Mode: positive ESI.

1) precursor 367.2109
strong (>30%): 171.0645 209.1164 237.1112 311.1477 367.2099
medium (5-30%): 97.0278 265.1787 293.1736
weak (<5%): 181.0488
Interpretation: Best ion formula, uncertain: C20H31O6+. (p = 0.71). It comes off at 7.4 min.
Peak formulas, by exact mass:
  367.2099 C20H31O6+ precursor
  311.1477 C16H23O6+
  293.1736 C17H25O4+
  265.1787 C16H25O3+
  237.1112 C13H17O4+
  209.1164 C12H17O3+
  181.0488 C9H9O4+
  171.0645 C8H11O4+
  97.0278 C5H5O2+

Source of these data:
Source given for the study: environmental samples
MS platform: LTQ Orbitrap Elite
Material: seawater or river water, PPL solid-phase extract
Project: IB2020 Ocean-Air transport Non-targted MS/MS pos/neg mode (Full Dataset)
